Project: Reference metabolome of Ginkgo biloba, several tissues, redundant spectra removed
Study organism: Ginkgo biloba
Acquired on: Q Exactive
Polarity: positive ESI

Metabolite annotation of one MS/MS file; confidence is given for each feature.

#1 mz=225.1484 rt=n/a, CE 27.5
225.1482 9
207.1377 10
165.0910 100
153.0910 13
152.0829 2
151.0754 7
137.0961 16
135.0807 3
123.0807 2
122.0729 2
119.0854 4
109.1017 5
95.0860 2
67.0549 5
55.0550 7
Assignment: The ion is C13H21O3+.
Fragment ions: 55.0550 C4H7+ | 67.0549 C5H7+ | 109.1017 C8H13+ | 137.0961 C9H13O+ (C4H8O2 lost) | 151.0754 C9H11O2+ (C4H10O lost) | 153.0910 C9H13O2+ (C4H8O lost) | 165.0910 C10H13O2+ (C3H8O lost) | 207.1377 C13H19O2+ (H2O lost) | 225.1482 C13H21O3+ precursor

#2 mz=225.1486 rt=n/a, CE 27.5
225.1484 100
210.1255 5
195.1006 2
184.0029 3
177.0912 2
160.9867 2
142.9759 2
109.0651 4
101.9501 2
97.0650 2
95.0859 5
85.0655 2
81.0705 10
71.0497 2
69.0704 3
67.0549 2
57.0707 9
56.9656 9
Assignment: Likely formula C13H20O3 ([M+H]+, ion C13H21O3+).
Fragment ions: 57.0707 C4H9+ | 67.0549 C5H7+ | 69.0704 C5H9+ | 71.0497 C4H7O+ | 81.0705 C6H9+ | 85.0655 C5H9O+ | 95.0859 C7H11+ | 97.0650 C6H9O+ | 109.0651 C7H9O+ | 177.0912 C11H13O2+ (C2H8O lost) | 210.1255 C12H18O3+• | 225.1484 C13H21O3+ precursor

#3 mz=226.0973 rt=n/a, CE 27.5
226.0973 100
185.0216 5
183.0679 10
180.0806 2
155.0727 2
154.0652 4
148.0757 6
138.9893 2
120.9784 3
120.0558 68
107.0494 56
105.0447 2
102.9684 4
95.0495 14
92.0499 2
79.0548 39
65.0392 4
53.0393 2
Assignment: [M+H]+ of Drometrizole (C13H11N3O); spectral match. Cc1ccc(O)c(-n2nc3ccccc3n2)c1.
Fragment ions: 53.0393 C4H5+ | 65.0392 C5H5+ | 79.0548 C6H7+ | 92.0499 C6H6N+ | 95.0495 C6H7O+ | 105.0447 C6H5N2+ | 107.0494 C7H7O+ (piece *c1cc(C)ccc1O) | 120.0558 C6H6N3+ (piece *n1nc2ccccc2n1) | 148.0757 C9H10NO+ (C4H2N2 lost) | 154.0652 C11H8N+ (C2H4N2O lost) | 183.0679 C12H9NO+• | 226.0973 C13H12N3O+ precursor

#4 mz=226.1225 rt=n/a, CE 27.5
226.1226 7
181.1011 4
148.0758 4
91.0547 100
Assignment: The ion is C15H16NO+.
Fragment ions: 91.0547 C7H7+ | 181.1011 C14H13+ (CH3NO lost) | 226.1226 C15H16NO+ precursor

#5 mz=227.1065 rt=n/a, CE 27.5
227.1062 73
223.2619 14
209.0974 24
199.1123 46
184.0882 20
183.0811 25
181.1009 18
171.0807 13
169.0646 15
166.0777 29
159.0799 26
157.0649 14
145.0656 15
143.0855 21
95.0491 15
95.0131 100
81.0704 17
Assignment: The ion is C15H15O2+.
Fragment ions: 81.0704 C6H9+ | 95.0131 C5H3O2+ | 95.0491 C6H7O+ | 143.0855 C11H11+ (C4H4O2 lost) | 145.0656 C10H9O+ (C5H6O lost) | 157.0649 C11H9O+ (C4H6O lost) | 159.0799 C11H11O+ (C4H4O lost) | 166.0777 C13H10+• | 169.0646 C12H9O+ (C3H6O lost) | 171.0807 C12H11O+ (C3H4O lost) | 181.1009 C14H13+ (CH2O2 lost) | 183.0811 C13H11O+ (C2H4O lost) | 184.0882 C13H12O+• | 199.1123 C14H15O+ (CO lost) | 227.1062 C15H15O2+ precursor

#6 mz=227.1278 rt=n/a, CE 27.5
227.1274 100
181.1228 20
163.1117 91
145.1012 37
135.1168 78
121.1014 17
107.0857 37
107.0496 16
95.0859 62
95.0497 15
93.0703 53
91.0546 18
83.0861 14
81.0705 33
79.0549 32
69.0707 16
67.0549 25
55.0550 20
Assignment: Likely formula C12H18O4 ([M+H]+, ion C12H19O4+).
Fragment ions: 55.0550 C4H7+ | 67.0549 C5H7+ | 69.0707 C5H9+ | 79.0549 C6H7+ | 81.0705 C6H9+ | 83.0861 C6H11+ | 91.0546 C7H7+ | 93.0703 C7H9+ | 95.0497 C6H7O+ | 95.0859 C7H11+ | 107.0496 C7H7O+ | 107.0857 C8H11+ | 121.1014 C9H13+ | 135.1168 C10H15+ (C2H4O4 lost) | 145.1012 C11H13+ (CH6O4 lost) | 163.1117 C11H15O+ (CH2O2 + H2O lost) | 181.1228 C11H17O2+ (CH2O2 lost) | 227.1274 C12H19O4+ precursor

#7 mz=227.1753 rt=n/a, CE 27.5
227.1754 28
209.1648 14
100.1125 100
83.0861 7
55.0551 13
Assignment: The ion is C12H23N2O2+.
Fragment ions: 55.0551 C4H7+ | 83.0861 C6H11+ | 100.1125 C6H14N+ | 209.1648 C12H21N2O+ (H2O lost) | 227.1754 C12H23N2O2+ precursor

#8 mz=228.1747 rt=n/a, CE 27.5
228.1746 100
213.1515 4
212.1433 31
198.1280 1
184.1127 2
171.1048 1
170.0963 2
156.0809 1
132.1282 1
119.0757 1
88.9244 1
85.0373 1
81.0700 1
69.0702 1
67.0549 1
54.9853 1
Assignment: Likely formula C16H21N ([M+H]+, ion C16H22N+). Class: Quinolines and derivatives.
Fragment ions: 170.0963 C12H12N+ (C4H10 lost) | 184.1127 C13H14N+ (C3H8 lost) | 198.1280 C14H16N+ (C2H6 lost) | 212.1433 C15H18N+ (CH4 lost) | 213.1515 C15H19N+• | 228.1746 C16H22N+ precursor

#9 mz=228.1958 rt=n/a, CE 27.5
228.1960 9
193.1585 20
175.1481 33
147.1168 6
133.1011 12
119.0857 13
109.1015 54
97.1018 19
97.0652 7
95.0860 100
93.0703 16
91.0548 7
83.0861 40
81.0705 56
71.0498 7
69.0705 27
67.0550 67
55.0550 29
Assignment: The ion is C13H26NO2+.
Fragment ions: 55.0550 C4H7+ | 67.0550 C5H7+ | 69.0705 C5H9+ | 71.0498 C4H7O+ | 81.0705 C6H9+ | 83.0861 C6H11+ | 91.0548 C7H7+ | 93.0703 C7H9+ | 95.0860 C7H11+ | 97.0652 C6H9O+ | 97.1018 C7H13+ | 109.1015 C8H13+ | 119.0857 C9H11+ | 133.1011 C10H13+ (C3H13NO2 lost) | 147.1168 C11H15+ (C2H11NO2 lost) | 175.1481 C13H19+ (2 H2O + NH3 lost) | 193.1585 C13H21O+ (H2O + NH3 lost) | 228.1960 C13H26NO2+ precursor

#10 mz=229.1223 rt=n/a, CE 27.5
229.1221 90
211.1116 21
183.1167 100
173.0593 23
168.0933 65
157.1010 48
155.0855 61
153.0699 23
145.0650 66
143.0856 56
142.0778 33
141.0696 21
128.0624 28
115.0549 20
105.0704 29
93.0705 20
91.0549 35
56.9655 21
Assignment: The ion is C15H17O2+.
Fragment ions: 91.0549 C7H7+ | 93.0705 C7H9+ | 105.0704 C8H9+ | 115.0549 C9H7+ | 128.0624 C10H8+• | 141.0696 C11H9+ (C4H8O2 lost) | 142.0778 C11H10+• | 143.0856 C11H11+ (C4H6O2 lost) | 145.0650 C10H9O+ (C5H8O lost) | 153.0699 C12H9+ (C3H8O2 lost) | 155.0855 C12H11+ (C3H6O2 lost) | 157.1010 C12H13+ (C3H4O2 lost) | 168.0933 C13H12+• | 173.0593 C11H9O2+ (C4H8 lost) | 183.1167 C14H15+ (CH2O2 lost) | 211.1116 C15H15O+ (H2O lost) | 229.1221 C15H17O2+ precursor

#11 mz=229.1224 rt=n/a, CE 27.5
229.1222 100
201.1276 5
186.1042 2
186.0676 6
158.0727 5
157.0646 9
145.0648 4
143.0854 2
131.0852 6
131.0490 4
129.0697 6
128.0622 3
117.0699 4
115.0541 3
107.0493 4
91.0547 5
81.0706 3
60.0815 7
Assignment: The ion is C15H17O2+.
Fragment ions: 81.0706 C6H9+ | 91.0547 C7H7+ | 107.0493 C7H7O+ | 115.0541 C9H7+ | 117.0699 C9H9+ | 128.0622 C10H8+• | 129.0697 C10H9+ | 131.0490 C9H7O+ (C6H10O lost) | 131.0852 C10H11+ (C5H6O2 lost) | 143.0854 C11H11+ (C4H6O2 lost) | 145.0648 C10H9O+ (C5H8O lost) | 157.0646 C11H9O+ (C4H8O lost) | 158.0727 C11H10O+• | 186.0676 C12H10O2+• | 186.1042 C13H14O+• | 201.1276 C14H17O+ (CO lost) | 229.1222 C15H17O2+ precursor

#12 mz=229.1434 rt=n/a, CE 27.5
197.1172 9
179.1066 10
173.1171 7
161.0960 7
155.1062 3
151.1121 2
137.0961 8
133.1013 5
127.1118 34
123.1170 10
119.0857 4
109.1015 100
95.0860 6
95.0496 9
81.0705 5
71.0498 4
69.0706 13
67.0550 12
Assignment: Likely formula C12H20O4 ([M+H]+, ion C12H21O4+).
Fragment ions: 67.0550 C5H7+ | 69.0706 C5H9+ | 81.0705 C6H9+ | 95.0496 C6H7O+ | 95.0860 C7H11+ | 109.1015 C8H13+ | 119.0857 C9H11+ | 123.1170 C9H15+ | 127.1118 C8H15O+ | 133.1013 C10H13+ (C2H8O4 lost) | 137.0961 C9H13O+ (C3H8O3 lost) | 161.0960 C11H13O+ (CH8O3 lost) | 173.1171 C9H17O3+ (C3H4O lost) | 179.1066 C11H15O2+ (CH6O2 lost) | 197.1172 C11H17O3+ (CH4O lost)

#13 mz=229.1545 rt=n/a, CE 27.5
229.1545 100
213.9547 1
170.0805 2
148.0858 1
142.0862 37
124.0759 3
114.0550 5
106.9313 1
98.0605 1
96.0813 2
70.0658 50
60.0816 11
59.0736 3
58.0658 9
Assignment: The ion is C11H21N2O3+.
Candidates for C11H20N2O3 [M]+, with the chance of each: Tmap, CC(C(=O)N1CCCC1C(=O)[O-])[N+](C)(C)C (30%) | other (70%)
Fragment ions: 58.0658 C3H8N+ | 60.0816 C3H10N+ | 70.0658 C4H8N+ | 114.0550 C5H8NO2+ | 124.0759 C7H10NO+ | 142.0862 C7H12NO2+ (C4H9NO lost) | 229.1545 C11H21N2O3+ precursor

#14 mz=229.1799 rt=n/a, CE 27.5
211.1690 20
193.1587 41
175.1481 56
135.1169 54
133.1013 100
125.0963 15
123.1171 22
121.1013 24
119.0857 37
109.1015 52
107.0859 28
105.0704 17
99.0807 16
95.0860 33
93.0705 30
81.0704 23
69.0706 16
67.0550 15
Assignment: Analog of 12-Hydroxy lauric acid (O=C(O)CCCCCCCCCCCO); mass difference +12.0000, +C. Formula C13H24O3, [M+H]+. The scaffold is a hypothesis.
Fragment ions: 67.0550 C5H7+ | 69.0706 C5H9+ | 81.0704 C6H9+ | 93.0705 C7H9+ | 95.0860 C7H11+ | 99.0807 C6H11O+ | 105.0704 C8H9+ | 107.0859 C8H11+ | 109.1015 C8H13+ | 119.0857 C9H11+ | 121.1013 C9H13+ | 123.1171 C9H15+ | 125.0963 C8H13O+ | 133.1013 C10H13+ (C3H12O3 lost) | 135.1169 C10H15+ (C3H10O3 lost) | 175.1481 C13H19+ (3 H2O lost) | 193.1587 C13H21O+ (2 H2O lost) | 211.1690 C13H23O2+ (H2O lost)

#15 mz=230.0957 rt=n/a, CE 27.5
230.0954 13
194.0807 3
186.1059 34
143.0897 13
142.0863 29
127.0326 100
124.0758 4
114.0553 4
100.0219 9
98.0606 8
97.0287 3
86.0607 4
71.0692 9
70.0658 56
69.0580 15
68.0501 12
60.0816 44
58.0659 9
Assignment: The ion is C9H16N3O2S+. Class: Carboxylic acids and derivatives.
Fragment ions: 58.0659 C3H8N+ | 60.0816 C3H10N+ | 68.0501 C4H6N+ | 70.0658 C4H8N+ | 98.0606 C5H8NO+ | 100.0219 C4H6NS+ | 127.0326 C5H7N2S+ | 142.0863 C7H12NO2+ (C2H4N2S lost) | 186.1059 C8H16N3S+ (CO2 lost) | 230.0954 C9H16N3O2S+ precursor

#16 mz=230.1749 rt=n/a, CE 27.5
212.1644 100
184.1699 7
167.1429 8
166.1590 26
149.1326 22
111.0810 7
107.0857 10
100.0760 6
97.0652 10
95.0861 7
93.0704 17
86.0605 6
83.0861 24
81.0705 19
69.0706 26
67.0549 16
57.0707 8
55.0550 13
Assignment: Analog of Dodecanedioic acid (O=C(O)CCCCCCCCCCC(=O)O); mass difference -0.9840, +HN -O. So [M+H]+ of C12H23NO3. The link is tentative.
Fragment ions: 55.0550 C4H7+ | 57.0707 C4H9+ | 67.0549 C5H7+ | 69.0706 C5H9+ | 81.0705 C6H9+ | 83.0861 C6H11+ | 93.0704 C7H9+ | 95.0861 C7H11+ | 97.0652 C6H9O+ | 100.0760 C5H10NO+ | 107.0857 C8H11+ | 111.0810 C7H11O+ | 149.1326 C11H17+ (CH7NO3 lost) | 166.1590 C11H20N+ (CH2O2 + H2O lost) | 167.1429 C11H19O+ (CH5NO2 lost) | 184.1699 C11H22NO+ (CH2O2 lost) | 212.1644 C12H22NO2+ (H2O lost)

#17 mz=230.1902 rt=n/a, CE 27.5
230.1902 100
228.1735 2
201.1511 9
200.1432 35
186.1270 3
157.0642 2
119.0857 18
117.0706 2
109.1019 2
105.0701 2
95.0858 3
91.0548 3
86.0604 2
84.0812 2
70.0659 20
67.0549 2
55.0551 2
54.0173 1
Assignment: The ion is C16H24N+.
Fragment ions: 55.0551 C4H7+ | 67.0549 C5H7+ | 70.0659 C4H8N+ | 84.0812 C5H10N+ | 91.0548 C7H7+ | 95.0858 C7H11+ | 105.0701 C8H9+ | 109.1019 C8H13+ | 117.0706 C9H9+ | 119.0857 C9H11+ | 186.1270 C13H16N+ (C3H8 lost) | 200.1432 C14H18N+ (C2H6 lost) | 201.1511 C14H19N+• | 230.1902 C16H24N+ precursor

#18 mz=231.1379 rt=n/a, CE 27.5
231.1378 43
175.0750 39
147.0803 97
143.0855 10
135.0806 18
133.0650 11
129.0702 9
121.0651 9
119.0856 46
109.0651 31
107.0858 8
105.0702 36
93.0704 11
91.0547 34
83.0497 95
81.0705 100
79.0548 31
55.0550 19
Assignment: The ion is C15H19O2+. Class: Prenol lipids.
Fragment ions: 55.0550 C4H7+ | 79.0548 C6H7+ | 81.0705 C6H9+ | 83.0497 C5H7O+ | 91.0547 C7H7+ | 93.0704 C7H9+ | 105.0702 C8H9+ | 107.0858 C8H11+ | 109.0651 C7H9O+ | 119.0856 C9H11+ | 121.0651 C8H9O+ | 129.0702 C10H9+ | 133.0650 C9H9O+ (C6H10O lost) | 135.0806 C9H11O+ (C6H8O lost) | 143.0855 C11H11+ (C4H8O2 lost) | 147.0803 C10H11O+ (C5H8O lost) | 175.0750 C11H11O2+ (C4H8 lost) | 231.1378 C15H19O2+ precursor

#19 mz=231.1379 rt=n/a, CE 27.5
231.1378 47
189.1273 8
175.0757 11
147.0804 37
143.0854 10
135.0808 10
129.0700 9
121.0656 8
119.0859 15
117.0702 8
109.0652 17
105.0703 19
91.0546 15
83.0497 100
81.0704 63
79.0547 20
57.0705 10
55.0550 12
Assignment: The ion is C15H19O2+. Class: Prenol lipids.
Fragment ions: 55.0550 C4H7+ | 57.0705 C4H9+ | 79.0547 C6H7+ | 81.0704 C6H9+ | 83.0497 C5H7O+ | 91.0546 C7H7+ | 105.0703 C8H9+ | 109.0652 C7H9O+ | 117.0702 C9H9+ | 119.0859 C9H11+ | 121.0656 C8H9O+ | 129.0700 C10H9+ | 135.0808 C9H11O+ (C6H8O lost) | 143.0854 C11H11+ (C4H8O2 lost) | 147.0804 C10H11O+ (C5H8O lost) | 175.0757 C11H11O2+ (C4H8 lost) | 189.1273 C13H17O+ (C2H2O lost) | 231.1378 C15H19O2+ precursor

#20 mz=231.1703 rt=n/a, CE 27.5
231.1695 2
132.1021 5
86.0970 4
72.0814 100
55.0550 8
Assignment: Likely formula C11H22N2O3 ([M+H]+, ion C11H23N2O3+).
Candidates for C11H22N2O3 [M+H]+, with the chance of each: Valylleucine, CC(C)CC(NC(=O)C(N)C(C)C)C(=O)O (8%) | ValylIsoleucine, CCC(C)C(NC(=O)C(N)C(C)C)C(=O)O (5%) | other (87%)
Fragment ions: 55.0550 C4H7+ | 72.0814 C4H10N+ | 86.0970 C5H12N+ | 132.1021 C6H14NO2+ (C5H9NO lost) | 231.1695 C11H23N2O3+ precursor

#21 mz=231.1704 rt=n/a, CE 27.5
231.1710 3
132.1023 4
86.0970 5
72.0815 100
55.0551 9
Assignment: Likely formula C11H22N2O3 ([M+H]+, ion C11H23N2O3+).
Candidates for C11H22N2O3 [M+H]+, with the chance of each: Valylleucine, CC(C)CC(NC(=O)C(N)C(C)C)C(=O)O (8%) | ValylIsoleucine, CCC(C)C(NC(=O)C(N)C(C)C)C(=O)O (5%) | other (87%)
Fragment ions: 55.0551 C4H7+ | 72.0815 C4H10N+ | 86.0970 C5H12N+ | 231.1710 C11H23N2O3+ precursor

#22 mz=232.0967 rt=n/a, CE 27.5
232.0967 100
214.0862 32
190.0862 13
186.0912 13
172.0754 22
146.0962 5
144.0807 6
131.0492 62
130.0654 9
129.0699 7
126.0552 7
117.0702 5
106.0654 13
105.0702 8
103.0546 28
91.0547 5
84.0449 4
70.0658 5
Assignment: Likely formula C13H13NO3 ([M+H]+, ion C13H14NO3+).
Candidates for C13H13NO3 [M+H]+, with the chance of each: CC1=C(C(=O)O)C(c2ccccc2)CC(=O)N1 (21%) | 3-(1-hydroxyethylidene)-4-phenylpiperidine-2,6-dione, CC(O)=C1C(=O)NC(=O)CC1c1ccccc1 (14%) | other (65%)
Fragment ions: 70.0658 C4H8N+ | 84.0449 C4H6NO+ | 91.0547 C7H7+ | 103.0546 C8H7+ | 105.0702 C8H9+ | 106.0654 C7H8N+ | 117.0702 C9H9+ | 126.0552 C6H8NO2+ | 129.0699 C10H9+ | 130.0654 C9H8N+ | 131.0492 C9H7O+ | 144.0807 C10H10N+ (C3H4O3 lost) | 146.0962 C10H12N+ (C3H2O3 lost) | 172.0754 C11H10NO+ (C2H4O2 lost) | 186.0912 C12H12NO+ (CH2O2 lost) | 190.0862 C11H12NO2+ (C2H2O lost) | 214.0862 C13H12NO2+ (H2O lost) | 232.0967 C13H14NO3+ precursor

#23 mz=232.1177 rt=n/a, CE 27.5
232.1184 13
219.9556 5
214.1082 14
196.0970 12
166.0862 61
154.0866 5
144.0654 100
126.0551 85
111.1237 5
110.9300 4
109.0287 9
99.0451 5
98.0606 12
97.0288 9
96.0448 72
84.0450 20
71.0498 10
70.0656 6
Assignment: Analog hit: N-Acetyl-D-Mannosamine | CC(O)=NC(C=O)C(O)C(O)C(O)CO | [M+H-H2O]+ | delta +28.0313 | +C2H4. Ion formula C10H18NO5+. The formula is firmer than the structure.
Fragment ions: 70.0656 C4H8N+ | 71.0498 C4H7O+ | 84.0450 C4H6NO+ | 96.0448 C5H6NO+ | 97.0288 C5H5O2+ | 98.0606 C5H8NO+ | 99.0451 C5H7O2+ | 109.0287 C6H5O2+ | 126.0551 C6H8NO2+ | 144.0654 C6H10NO3+ (C4H8O2 lost) | 154.0866 C8H12NO2+ (C2H6O3 lost) | 166.0862 C9H12NO2+ (CH6O3 lost) | 196.0970 C10H14NO3+ (2 H2O lost) | 214.1082 C10H16NO4+ (H2O lost) | 232.1184 C10H18NO5+ precursor

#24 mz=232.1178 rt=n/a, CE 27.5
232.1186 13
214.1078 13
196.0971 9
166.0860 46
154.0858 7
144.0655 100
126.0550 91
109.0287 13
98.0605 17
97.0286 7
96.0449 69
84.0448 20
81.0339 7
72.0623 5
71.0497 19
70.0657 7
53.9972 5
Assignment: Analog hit: N-Acetyl-D-Mannosamine | CC(O)=NC(C=O)C(O)C(O)C(O)CO | [M+H-H2O]+ | delta +28.0313 | +C2H4. That gives C10H18NO5+. Treat the relationship as a lead only.
Fragment ions: 70.0657 C4H8N+ | 71.0497 C4H7O+ | 81.0339 C5H5O+ | 84.0448 C4H6NO+ | 96.0449 C5H6NO+ | 97.0286 C5H5O2+ | 98.0605 C5H8NO+ | 109.0287 C6H5O2+ | 126.0550 C6H8NO2+ | 144.0655 C6H10NO3+ (C4H8O2 lost) | 154.0858 C8H12NO2+ (C2H6O3 lost) | 166.0860 C9H12NO2+ (CH6O3 lost) | 196.0971 C10H14NO3+ (2 H2O lost) | 214.1078 C10H16NO4+ (H2O lost) | 232.1186 C10H18NO5+ precursor

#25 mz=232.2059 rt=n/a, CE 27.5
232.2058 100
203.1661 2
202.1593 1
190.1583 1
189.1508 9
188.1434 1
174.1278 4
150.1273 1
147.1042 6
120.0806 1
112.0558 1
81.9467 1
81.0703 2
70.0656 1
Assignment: The ion is C16H26N+.
Fragment ions: 70.0656 C4H8N+ | 81.0703 C6H9+ | 120.0806 C8H10N+ | 147.1042 C10H13N+• | 150.1273 C10H16N+ (C6H10 lost) | 174.1278 C12H16N+ (C4H10 lost) | 188.1434 C13H18N+ (C3H8 lost) | 189.1508 C13H19N+• | 190.1583 C13H20N+ (C3H6 lost) | 202.1593 C14H20N+ (C2H6 lost) | 203.1661 C14H21N+• | 232.2058 C16H26N+ precursor

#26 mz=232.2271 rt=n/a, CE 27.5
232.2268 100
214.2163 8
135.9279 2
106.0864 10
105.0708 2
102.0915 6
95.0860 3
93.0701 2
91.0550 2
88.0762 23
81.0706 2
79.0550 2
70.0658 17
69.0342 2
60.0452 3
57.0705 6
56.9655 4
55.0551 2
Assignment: The ion is C13H30NO2+.
Fragment ions: 55.0551 C4H7+ | 57.0705 C4H9+ | 69.0342 C4H5O+ | 79.0550 C6H7+ | 81.0706 C6H9+ | 93.0701 C7H9+ | 95.0860 C7H11+ | 214.2163 C13H28NO+ (H2O lost) | 232.2268 C13H30NO2+ precursor

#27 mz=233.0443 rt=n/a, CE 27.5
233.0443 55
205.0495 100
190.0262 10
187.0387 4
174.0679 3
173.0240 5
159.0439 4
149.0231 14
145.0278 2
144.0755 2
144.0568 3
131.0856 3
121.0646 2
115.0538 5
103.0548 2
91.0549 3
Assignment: Likely formula C12H8O5 ([M+H]+, ion C12H9O5+).
Candidates for C12H8O5 [M+H]+, with the chance of each: 6-methoxy-5,8-dioxonaphthalene-2-carboxylic acid, COC1=CC(=O)c2cc(C(=O)O)ccc2C1=O (19%) | COC1=CC(=O)c2c(O)cc(C=O)cc2C1=O (in silico) (3%) | COC1=CC(=O)c2cc3c(cc2C1=O)OCO3 (in silico) (3%) | other (75%)
Fragment ions: 115.0538 C9H7+ | 149.0231 C8H5O3+ (C4H4O2 lost) | 159.0439 C10H7O2+ (C2H2O3 lost) | 190.0262 C10H6O4+• | 205.0495 C11H9O4+ (CO lost) | 233.0443 C12H9O5+ precursor

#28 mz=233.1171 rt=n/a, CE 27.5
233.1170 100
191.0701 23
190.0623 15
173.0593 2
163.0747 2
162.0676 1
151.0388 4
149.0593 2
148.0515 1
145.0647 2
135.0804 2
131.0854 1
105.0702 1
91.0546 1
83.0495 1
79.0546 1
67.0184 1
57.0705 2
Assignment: Likely formula C14H16O3 ([M+H]+, ion C14H17O3+).
Fragment ions: 57.0705 C4H9+ | 67.0184 C4H3O+ | 79.0546 C6H7+ | 83.0495 C5H7O+ | 91.0546 C7H7+ | 105.0702 C8H9+ | 131.0854 C10H11+ | 135.0804 C9H11O+ (C5H6O2 lost) | 145.0647 C10H9O+ (C4H8O2 lost) | 149.0593 C9H9O2+ (C5H8O lost) | 151.0388 C8H7O3+ (C6H10 lost) | 163.0747 C10H11O2+ (C4H6O lost) | 173.0593 C11H9O2+ (C3H8O lost) | 190.0623 C11H10O3+• | 191.0701 C11H11O3+ (C3H6 lost) | 233.1170 C14H17O3+ precursor

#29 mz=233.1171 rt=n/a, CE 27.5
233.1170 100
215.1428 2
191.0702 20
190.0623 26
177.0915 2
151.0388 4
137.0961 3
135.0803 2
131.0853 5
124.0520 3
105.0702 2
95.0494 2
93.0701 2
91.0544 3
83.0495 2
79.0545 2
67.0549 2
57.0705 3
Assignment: The ion is C14H17O3+.
Fragment ions: 57.0705 C4H9+ | 67.0549 C5H7+ | 79.0545 C6H7+ | 83.0495 C5H7O+ | 91.0544 C7H7+ | 93.0701 C7H9+ | 95.0494 C6H7O+ | 105.0702 C8H9+ | 124.0520 C7H8O2+• | 131.0853 C10H11+ | 135.0803 C9H11O+ (C5H6O2 lost) | 137.0961 C9H13O+ (C5H4O2 lost) | 151.0388 C8H7O3+ (C6H10 lost) | 177.0915 C11H13O2+ (C3H4O lost) | 190.0623 C11H10O3+• | 191.0702 C11H11O3+ (C3H6 lost) | 233.1170 C14H17O3+ precursor
